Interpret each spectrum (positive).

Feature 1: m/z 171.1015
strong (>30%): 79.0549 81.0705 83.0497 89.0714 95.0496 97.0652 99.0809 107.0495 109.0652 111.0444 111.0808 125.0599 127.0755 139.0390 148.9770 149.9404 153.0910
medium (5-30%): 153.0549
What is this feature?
The ion is C9H15O3+. Confidence 1.00. It comes off at 0.7 min.
Fragment ions: 153.0910: C9H13O2+ (loss of H2O) | 127.0755: C7H11O2+ (loss of C2H4O) | 125.0599: C7H9O2+ (loss of C2H6O) | 111.0808: C7H11O+ (loss of C2H4O2) | 111.0444: C6H7O2+ (loss of C3H8O) | 109.0652: C7H9O+ (loss of C2H6O2) | 107.0495: C7H7O+ (loss of C2H8O2) | 99.0809: C6H11O+ (loss of C3H4O2) | 97.0652: C6H9O+ (loss of C3H6O2) | 95.0496: C6H7O+ (loss of C3H8O2) | 83.0497: C5H7O+ (loss of C4H8O2) | 81.0705: C6H9+ (loss of C3H6O3) | 79.0549: C6H7+ (loss of C3H8O3)

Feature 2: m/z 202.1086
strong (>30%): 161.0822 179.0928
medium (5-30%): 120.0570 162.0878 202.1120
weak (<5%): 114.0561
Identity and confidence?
The ion is C10H12N5+. Confidence 0.99. It comes off at 0.1 min.
Fragment ions: 161.0822: C8H9N4+ (loss of C2H3N)

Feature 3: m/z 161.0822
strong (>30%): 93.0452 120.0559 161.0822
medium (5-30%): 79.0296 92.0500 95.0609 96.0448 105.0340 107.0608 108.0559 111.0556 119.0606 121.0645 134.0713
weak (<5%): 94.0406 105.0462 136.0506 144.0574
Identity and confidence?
The ion is C8H9N4+. Confidence 0.97. It comes off at 0.5 min.
Fragment ions: 161.0822: C8H9N4+ precursor | 134.0713: C7H8N3+ (loss of HCN) | 121.0645: C6H7N3+• | 120.0559: C6H6N3+ (loss of C2H3N) | 119.0606: C7H7N2+ (loss of CH2N2) | 108.0559: C5H6N3+ (loss of C3H3N) | 107.0608: C6H7N2+ (loss of C2H2N2) | 95.0609: C5H7N2+ (loss of C3H2N2) | 94.0406: C4H4N3+ (loss of C4H5N) | 93.0452: C5H5N2+ (loss of C3H4N2) | 92.0500: C6H6N+ (loss of C2H3N3) | 79.0296: C4H3N2+ (loss of C4H6N2)

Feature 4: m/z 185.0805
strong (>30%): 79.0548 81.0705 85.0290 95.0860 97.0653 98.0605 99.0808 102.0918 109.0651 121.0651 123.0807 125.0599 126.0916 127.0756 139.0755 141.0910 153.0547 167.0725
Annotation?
The ion is C9H13O4+. Confidence 0.95. It comes off at 0.7 min.
Fragment ions: 153.0547: C8H9O3+ (loss of CH4O) | 141.0910: C8H13O2+ (loss of CO2) | 139.0755: C8H11O2+ (loss of CH2O2) | 127.0756: C7H11O2+ (loss of C2H2O2) | 125.0599: C7H9O2+ (loss of C2H4O2) | 123.0807: C8H11O+ (loss of CH2O3) | 121.0651: C8H9O+ (loss of CH2O2 + H2O) | 109.0651: C7H9O+ (loss of C2H4O3) | 99.0808: C6H11O+ (loss of C3H2O3) | 97.0653: C6H9O+ (loss of C3H4O3) | 95.0860: C7H11+ (loss of C2H2O4) | 85.0290: C4H5O2+ | 81.0705: C6H9+ | 79.0548: C6H7+

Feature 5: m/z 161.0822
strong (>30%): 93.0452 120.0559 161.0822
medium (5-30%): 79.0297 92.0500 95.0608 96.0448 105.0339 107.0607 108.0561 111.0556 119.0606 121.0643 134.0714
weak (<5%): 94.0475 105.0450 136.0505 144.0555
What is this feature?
The ion is C8H9N4+. Confidence 0.97. It comes off at 0.1 min.
Fragment ions: 161.0822: C8H9N4+ precursor | 144.0555: C8H6N3+ (loss of NH3) | 134.0714: C7H8N3+ (loss of HCN) | 121.0643: C6H7N3+• | 120.0559: C6H6N3+ (loss of C2H3N) | 119.0606: C7H7N2+ (loss of CH2N2) | 108.0561: C5H6N3+ (loss of C3H3N) | 107.0607: C6H7N2+ (loss of C2H2N2) | 105.0450: C6H5N2+ (loss of C2H4N2) | 95.0608: C5H7N2+ (loss of C3H2N2) | 93.0452: C5H5N2+ (loss of C3H4N2) | 92.0500: C6H6N+ (loss of C2H3N3) | 79.0297: C4H3N2+ (loss of C4H6N2)

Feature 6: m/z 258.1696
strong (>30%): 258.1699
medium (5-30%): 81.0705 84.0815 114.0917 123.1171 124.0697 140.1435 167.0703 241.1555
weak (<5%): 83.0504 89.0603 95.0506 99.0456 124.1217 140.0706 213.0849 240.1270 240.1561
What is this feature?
The ion is C13H24NO4+. Confidence 0.97. It comes off at 0.7 min.
Fragment ions: 258.1699: C13H24NO4+ precursor | 140.1435: C9H18N+ | 140.0706: C7H10NO2+ | 123.1171: C9H15+ | 114.0917: C6H12NO+ | 89.0603: C4H9O2+ | 84.0815: C5H10N+ | 81.0705: C6H9+

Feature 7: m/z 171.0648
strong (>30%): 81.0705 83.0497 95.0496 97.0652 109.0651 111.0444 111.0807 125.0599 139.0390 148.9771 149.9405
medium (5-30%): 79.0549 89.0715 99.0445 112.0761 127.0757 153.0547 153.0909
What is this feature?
The ion is C8H11O4+. Possibly formed in the source. Confidence 1.00. It comes off at 0.5 min.
Fragment ions: 153.0547: C8H9O3+ (loss of H2O) | 139.0390: C7H7O3+ (loss of CH4O) | 127.0757: C7H11O2+ (loss of CO2) | 125.0599: C7H9O2+ (loss of CH2O2) | 111.0444: C6H7O2+ (loss of C2H4O2) | 109.0651: C7H9O+ (loss of CH2O3) | 99.0445: C5H7O2+ (loss of C3H4O2) | 97.0652: C6H9O+ (loss of C2H2O3) | 95.0496: C6H7O+ (loss of C2H4O3) | 83.0497: C5H7O+ (loss of C3H4O3) | 81.0705: C6H9+ (loss of C2H2O4) | 79.0549: C6H7+ (loss of C2H4O4)

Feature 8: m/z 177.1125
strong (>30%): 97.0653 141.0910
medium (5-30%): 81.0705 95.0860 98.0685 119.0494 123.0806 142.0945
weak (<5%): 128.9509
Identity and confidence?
Likely formula C8H16O4 ([M+H]+, ion C8H17O4+). Confidence 0.97. It comes off at 0.7 min.
Ranked candidates for C8H16O4 [M+H]+: CC(O)C1(O)CCC(O)OC1C (in silico) 0.18 | 2,3-Dihydropyrenophorolic acid, CC(O)CCC(O)CCC(=O)O 0.04 | other 0.78
Fragment ions: 141.0910: C8H13O2+ (loss of 2 H2O) | 123.0806: C8H11O+ (loss of 3 H2O) | 97.0653: C6H9O+ (loss of C2H8O3) | 95.0860: C7H11+ (loss of CH6O4) | 81.0705: C6H9+ (loss of C2H8O4)

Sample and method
Source given for the study: Homo sapiens
Acquired on: Q Exactive
Study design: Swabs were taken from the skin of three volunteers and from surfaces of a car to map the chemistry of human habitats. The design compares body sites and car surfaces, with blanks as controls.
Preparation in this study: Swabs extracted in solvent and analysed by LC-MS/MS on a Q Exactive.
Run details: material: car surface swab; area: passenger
Study: MS Group 3 through 3
MassIVE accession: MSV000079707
